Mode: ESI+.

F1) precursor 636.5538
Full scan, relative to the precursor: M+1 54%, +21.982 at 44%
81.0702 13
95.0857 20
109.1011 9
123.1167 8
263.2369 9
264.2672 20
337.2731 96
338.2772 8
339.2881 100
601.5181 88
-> Level 3: DG 18:1_18:2 | C39H70O5 | [M+NH4]+. Retention 18.1 min. CE 25.
Peaks: 601.5181 C39H69O4+ (loss of H2O + NH3) | 337.2731 C21H37O3+ | 263.2369 C18H31O+ | 123.1167 C9H15+ | 109.1011 C8H13+ | 95.0857 C7H11+ | 81.0702 C6H9+

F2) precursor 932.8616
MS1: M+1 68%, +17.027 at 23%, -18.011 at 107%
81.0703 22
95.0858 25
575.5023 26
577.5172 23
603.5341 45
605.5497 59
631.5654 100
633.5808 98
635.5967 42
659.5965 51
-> Lipid: TG 56:2 (C59H110O6, [M+NH4]+). Retention 17.5 min. CE 25.
Peaks: 659.5965 C43H79O4+ | 635.5967 C41H79O4+ | 633.5808 C41H77O4+ | 631.5654 C41H75O4+ | 605.5497 C39H73O4+ | 603.5341 C39H71O4+ | 575.5023 C37H67O4+ | 95.0858 C7H11+ | 81.0703 C6H9+

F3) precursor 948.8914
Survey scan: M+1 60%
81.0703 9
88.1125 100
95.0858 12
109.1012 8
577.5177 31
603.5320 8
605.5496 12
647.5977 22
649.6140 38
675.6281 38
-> Composition C60H118NO6+; not identified further. Class: Glycerolipids. Retention 17.7 min. CE 25.
Peaks: 675.6281 C44H83O4+ | 649.6140 C42H81O4+ | 647.5977 C42H79O4+ | 605.5496 C39H73O4+ | 577.5177 C37H69O4+ | 109.1012 C8H13+ | 95.0858 C7H11+ | 81.0703 C6H9+

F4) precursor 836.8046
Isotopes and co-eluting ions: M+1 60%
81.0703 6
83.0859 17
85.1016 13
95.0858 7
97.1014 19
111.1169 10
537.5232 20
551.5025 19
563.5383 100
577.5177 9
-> Ion C53H106NO5+, likely [M+NH4]+ of C53H102O5; structure open. Class: Glycerolipids. Retention 17.3 min. CE 25.
Peaks: 563.5383 C37H71O3+ | 551.5025 C35H67O4+ | 537.5232 C35H69O3+ | 111.1169 C8H15+ | 97.1014 C7H13+ | 95.0858 C7H11+ | 85.1016 C6H13+ | 83.0859 C6H11+ | 81.0703 C6H9+

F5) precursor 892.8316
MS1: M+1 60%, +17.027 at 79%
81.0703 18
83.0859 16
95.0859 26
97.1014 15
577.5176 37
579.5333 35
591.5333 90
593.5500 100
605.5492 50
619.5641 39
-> Level 3: TG 53:1 | C56H106O6 | [M+NH4]+. Retention 18.8 min. CE 25.
Peaks: 605.5492 C39H73O4+ | 593.5500 C38H73O4+ | 591.5333 C38H71O4+ | 579.5333 C37H71O4+ | 577.5176 C37H69O4+ | 97.1014 C7H13+ | 95.0859 C7H11+ | 83.0859 C6H11+ | 81.0703 C6H9+

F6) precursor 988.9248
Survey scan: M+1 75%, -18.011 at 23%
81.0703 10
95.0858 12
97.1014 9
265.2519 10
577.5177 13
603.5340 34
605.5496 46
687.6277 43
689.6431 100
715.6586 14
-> triacylglycerol; TG 60:2; C63H118O6; [M+NH4]+. Retention 17.8 min. CE 25.
Peaks: 715.6586 C47H87O4+ | 689.6431 C45H85O4+ | 687.6277 C45H83O4+ | 605.5496 C39H73O4+ | 603.5340 C39H71O4+ | 577.5177 C37H69O4+ | 265.2519 C18H33O+ | 97.1014 C7H13+ | 95.0858 C7H11+ | 81.0703 C6H9+

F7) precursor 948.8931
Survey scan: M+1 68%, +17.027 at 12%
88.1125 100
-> Composition C60H118NO6+; not identified further. Retention 19.0 min. CE 25.

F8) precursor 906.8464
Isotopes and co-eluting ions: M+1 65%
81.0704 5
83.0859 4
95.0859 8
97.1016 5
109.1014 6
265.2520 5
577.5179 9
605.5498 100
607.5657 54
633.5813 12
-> Lipid: TG 54:1 (C57H108O6, [M+NH4]+). Retention 17.4 min. CE 25.
Peaks: 633.5813 C41H77O4+ | 607.5657 C39H75O4+ | 605.5498 C39H73O4+ | 577.5179 C37H69O4+ | 265.2520 C18H33O+ | 109.1014 C8H13+ | 97.1016 C7H13+ | 95.0859 C7H11+ | 83.0859 C6H11+ | 81.0704 C6H9+

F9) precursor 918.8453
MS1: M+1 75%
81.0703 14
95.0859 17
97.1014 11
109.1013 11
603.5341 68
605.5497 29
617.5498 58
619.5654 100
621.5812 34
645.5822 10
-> Level 3: TG 55:2 | C58H108O6 | [M+NH4]+. Retention 17.3 min. CE 25.
Peaks: 645.5822 C42H77O4+ | 621.5812 C40H77O4+ | 619.5654 C40H75O4+ | 617.5498 C40H73O4+ | 605.5497 C39H73O4+ | 603.5341 C39H71O4+ | 109.1013 C8H13+ | 97.1014 C7H13+ | 95.0859 C7H11+ | 81.0703 C6H9+

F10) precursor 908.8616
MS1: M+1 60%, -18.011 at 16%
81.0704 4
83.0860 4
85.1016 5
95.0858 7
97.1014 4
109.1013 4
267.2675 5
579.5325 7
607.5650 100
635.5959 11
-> Lipid: TG 54:0 (C57H110O6, [M+NH4]+). Retention 17.6 min. CE 25.
Peaks: 635.5959 C41H79O4+ | 607.5650 C39H75O4+ | 267.2675 C18H35O+ | 109.1013 C8H13+ | 97.1014 C7H13+ | 95.0858 C7H11+ | 85.1016 C6H13+ | 81.0704 C6H9+

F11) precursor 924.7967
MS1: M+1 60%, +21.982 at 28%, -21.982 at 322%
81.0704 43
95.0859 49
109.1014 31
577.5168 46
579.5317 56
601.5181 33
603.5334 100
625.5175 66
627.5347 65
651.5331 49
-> triacylglycerol; TG 56:6; C59H102O6; [M+NH4]+. Retention 18.4 min. CE 25.
Peaks: 651.5331 C43H71O4+ | 627.5347 C41H71O4+ | 625.5175 C41H69O4+ | 603.5334 C39H71O4+ | 601.5181 C39H69O4+ | 109.1014 C8H13+ | 95.0859 C7H11+ | 81.0704 C6H9+

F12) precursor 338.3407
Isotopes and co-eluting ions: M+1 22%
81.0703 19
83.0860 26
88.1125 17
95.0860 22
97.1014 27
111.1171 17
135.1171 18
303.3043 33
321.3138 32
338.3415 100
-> Ion C22H44NO+, likely [M+H]+ of C22H43NO; structure open. Class: Fatty Acyls. Retention 19.1 min. CE 25.
Peaks: 338.3415 precursor | 303.3043 C22H39+ (loss of H2O + NH3) | 135.1171 C10H15+ | 111.1171 C8H15+ | 97.1014 C7H13+ | 95.0860 C7H11+ | 88.1125 C5H14N+ | 83.0860 C6H11+ | 81.0703 C6H9+

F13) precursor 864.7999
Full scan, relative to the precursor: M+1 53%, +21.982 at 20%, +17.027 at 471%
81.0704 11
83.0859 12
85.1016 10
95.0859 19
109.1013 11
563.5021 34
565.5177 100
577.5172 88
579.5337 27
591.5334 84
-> Level 3: TG 51:1 | C54H102O6 | [M+NH4]+. Retention 18.7 min. CE 25.
Peaks: 591.5334 C38H71O4+ | 579.5337 C37H71O4+ | 565.5177 C36H69O4+ | 563.5021 C36H67O4+ | 109.1013 C8H13+ | 95.0859 C7H11+ | 85.1016 C6H13+ | 83.0859 C6H11+ | 81.0704 C6H9+

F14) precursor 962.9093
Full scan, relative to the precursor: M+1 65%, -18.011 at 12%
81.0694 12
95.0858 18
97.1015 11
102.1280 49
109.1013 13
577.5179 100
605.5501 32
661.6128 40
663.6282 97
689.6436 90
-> Composition C61H120NO6+; not identified further. Retention 17.8 min. CE 25.
Peaks: 689.6436 C45H85O4+ | 663.6282 C43H83O4+ | 661.6128 C43H81O4+ | 605.5501 C39H73O4+ | 577.5179 C37H69O4+ | 109.1013 C8H13+ | 97.1015 C7H13+ | 95.0858 C7H11+ | 81.0694 C6H9+

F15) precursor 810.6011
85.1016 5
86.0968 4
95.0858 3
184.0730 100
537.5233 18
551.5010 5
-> Ion C46H85NO8P+, likely [M+H]+ of C46H84NO8P; structure open. Retention 17.4 min. CE 25.
Peaks: 537.5233 C35H69O3+ | 184.0730 C5H15NO4P+ | 85.1016 C6H13+

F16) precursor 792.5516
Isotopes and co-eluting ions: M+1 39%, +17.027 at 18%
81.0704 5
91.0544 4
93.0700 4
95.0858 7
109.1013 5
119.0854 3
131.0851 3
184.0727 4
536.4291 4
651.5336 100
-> Lipid: PE 40:6 (C45H78NO8P, [M+H]+). Only the total of carbons and double bonds is known. Retention 18.6 min. CE 25.
Peaks: 109.1013 C8H13+ | 95.0858 C7H11+ | 81.0704 C6H9+

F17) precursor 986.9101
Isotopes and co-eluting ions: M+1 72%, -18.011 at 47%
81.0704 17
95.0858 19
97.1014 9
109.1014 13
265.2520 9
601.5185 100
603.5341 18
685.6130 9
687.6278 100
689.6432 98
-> Level 3: TG 60:3 | C63H116O6 | [M+NH4]+. Sum composition; the individual chains are not resolved. Retention 17.6 min. CE 25.
Peaks: 689.6432 C45H85O4+ | 687.6278 C45H83O4+ | 685.6130 C45H81O4+ | 603.5341 C39H71O4+ | 601.5185 C39H69O4+ | 265.2520 C18H33O+ | 109.1014 C8H13+ | 97.1014 C7H13+ | 95.0858 C7H11+ | 81.0704 C6H9+

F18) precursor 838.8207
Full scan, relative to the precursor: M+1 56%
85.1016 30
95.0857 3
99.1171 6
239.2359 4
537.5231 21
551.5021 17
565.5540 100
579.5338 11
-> Ion C53H108NO5+, likely [M+NH4]+ of C53H104O5; structure open. Class: Glycerolipids. Retention 17.5 min. CE 25.
Peaks: 565.5540 C37H73O3+ | 537.5231 C35H69O3+ | 99.1171 C7H15+ | 85.1016 C6H13+

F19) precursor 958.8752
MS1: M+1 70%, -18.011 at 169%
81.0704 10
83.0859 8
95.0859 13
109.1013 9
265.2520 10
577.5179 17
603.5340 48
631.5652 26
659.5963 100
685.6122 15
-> Lipid: TG 58:3 (C61H112O6, [M+NH4]+). Sum composition; the individual chains are not resolved. Retention 17.3 min. CE 25.
Peaks: 685.6122 C45H81O4+ | 659.5963 C43H79O4+ | 631.5652 C41H75O4+ | 603.5340 C39H71O4+ | 577.5179 C37H69O4+ | 265.2520 C18H33O+ | 109.1013 C8H13+ | 95.0859 C7H11+ | 83.0859 C6H11+ | 81.0704 C6H9+

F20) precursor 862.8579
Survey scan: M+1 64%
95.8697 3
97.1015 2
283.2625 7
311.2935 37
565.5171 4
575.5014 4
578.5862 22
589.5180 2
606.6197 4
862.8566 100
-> Not annotated. Retention 17.8 min. CE 25.

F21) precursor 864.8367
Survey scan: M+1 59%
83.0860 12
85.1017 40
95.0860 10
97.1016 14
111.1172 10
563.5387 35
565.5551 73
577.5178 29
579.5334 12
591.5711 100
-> Ion C55H110NO5+, likely [M+NH4]+ of C55H106O5; structure open. Class: Glycerolipids. Retention 17.6 min. CE 25.
Peaks: 591.5711 C39H75O3+ | 579.5334 C37H71O4+ | 565.5551 C37H73O3+ | 563.5387 C37H71O3+ | 111.1172 C8H15+ | 97.1016 C7H13+ | 95.0860 C7H11+ | 85.1017 C6H13+ | 83.0860 C6H11+

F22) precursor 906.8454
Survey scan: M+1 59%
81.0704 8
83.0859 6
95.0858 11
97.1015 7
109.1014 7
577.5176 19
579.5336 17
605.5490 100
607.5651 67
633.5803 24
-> Level 3: TG 54:1 | C57H108O6 | [M+NH4]+. Retention 18.8 min. CE 25.
Peaks: 633.5803 C41H77O4+ | 607.5651 C39H75O4+ | 605.5490 C39H73O4+ | 579.5336 C37H71O4+ | 577.5176 C37H69O4+ | 109.1014 C8H13+ | 97.1015 C7H13+ | 95.0858 C7H11+ | 83.0859 C6H11+ | 81.0704 C6H9+

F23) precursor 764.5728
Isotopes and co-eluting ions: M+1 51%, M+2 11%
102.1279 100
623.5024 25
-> Not annotated. Retention 19.2 min. CE 25.

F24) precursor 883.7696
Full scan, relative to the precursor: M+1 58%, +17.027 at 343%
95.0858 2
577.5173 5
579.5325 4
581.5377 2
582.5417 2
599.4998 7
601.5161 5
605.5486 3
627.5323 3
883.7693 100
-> Ion C55H104NaO6+, likely [M+Na]+ of C55H104O6; structure open. Class: Glycerolipids. Retention 18.2 min. CE 25.
Peaks: 883.7693 precursor | 627.5323 C39H72NaO4+ | 601.5161 C37H70NaO4+ | 599.4998 C37H68NaO4+ | 579.5325 C35H72NaO4+ | 577.5173 C35H70NaO4+ | 95.0858 C7H11+

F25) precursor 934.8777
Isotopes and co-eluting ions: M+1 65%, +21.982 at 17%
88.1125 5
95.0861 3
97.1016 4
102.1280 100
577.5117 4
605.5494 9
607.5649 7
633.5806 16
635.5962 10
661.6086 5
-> Composition C59H116NO6+; not identified further. Retention 18.5 min. CE 25.
Peaks: 635.5962 C41H79O4+ | 633.5806 C41H77O4+ | 607.5649 C39H75O4+ | 605.5494 C39H73O4+

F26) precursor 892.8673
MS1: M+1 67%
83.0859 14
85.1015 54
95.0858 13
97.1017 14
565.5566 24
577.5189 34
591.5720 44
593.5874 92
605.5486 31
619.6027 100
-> C57H110O5, [M+NH4]+: TG O-54:1 or an isomer (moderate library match). Sum composition; the individual chains are not resolved. Retention 17.8 min. CE 25.
Peaks: 619.6027 C41H79O3+ | 593.5874 C39H77O3+ | 97.1017 C7H13+ | 95.0858 C7H11+ | 85.1015 C6H13+ | 83.0859 C6H11+

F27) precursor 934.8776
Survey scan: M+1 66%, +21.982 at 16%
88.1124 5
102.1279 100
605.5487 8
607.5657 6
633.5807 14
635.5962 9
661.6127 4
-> Composition C59H116NO6+; not identified further. Class: Glycerolipids. Retention 19.3 min. CE 25.
Peaks: 661.6127 C43H81O4+ | 635.5962 C41H79O4+ | 633.5807 C41H77O4+ | 607.5657 C39H75O4+ | 605.5487 C39H73O4+

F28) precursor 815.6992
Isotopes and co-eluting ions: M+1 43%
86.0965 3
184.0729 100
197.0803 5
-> Level 3: SM 42:1;O2 | C47H95N2O6P | [M+H]+. Retention 19.0 min. CE 25.
Peaks: 184.0729 C5H15NO4P+

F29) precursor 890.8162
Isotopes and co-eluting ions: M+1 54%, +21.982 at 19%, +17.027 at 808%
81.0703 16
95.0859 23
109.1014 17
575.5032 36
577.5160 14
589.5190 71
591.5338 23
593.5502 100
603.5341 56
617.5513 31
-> Lipid: TG 53:2 (C56H104O6, [M+NH4]+). Retention 18.5 min. CE 25.
Peaks: 617.5513 C40H73O4+ | 603.5341 C39H71O4+ | 593.5502 C38H73O4+ | 591.5338 C38H71O4+ | 589.5190 C38H69O4+ | 575.5032 C37H67O4+ | 109.1014 C8H13+ | 95.0859 C7H11+ | 81.0703 C6H9+

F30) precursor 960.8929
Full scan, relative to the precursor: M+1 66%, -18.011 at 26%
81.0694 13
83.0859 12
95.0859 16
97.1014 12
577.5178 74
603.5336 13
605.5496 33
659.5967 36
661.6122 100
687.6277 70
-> [M+NH4]+ of TG 58:2, C61H114O6 (rule-based lipid annotation). Retention 17.6 min. CE 25.
Peaks: 687.6277 C45H83O4+ | 661.6122 C43H81O4+ | 659.5967 C43H79O4+ | 605.5496 C39H73O4+ | 603.5336 C39H71O4+ | 577.5178 C37H69O4+ | 97.1014 C7H13+ | 95.0859 C7H11+ | 83.0859 C6H11+ | 81.0694 C6H9+

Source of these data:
Organism or sample type: Mus musculus
Instrument: Thermo Q Exactive Plus Orbitrap
Material: liver
Treatment: 24 h fasting then N-acetylcysteine
Method: positive mode, reversed phase C18
Genotype: wild type
Time: 3 h NAC
Sample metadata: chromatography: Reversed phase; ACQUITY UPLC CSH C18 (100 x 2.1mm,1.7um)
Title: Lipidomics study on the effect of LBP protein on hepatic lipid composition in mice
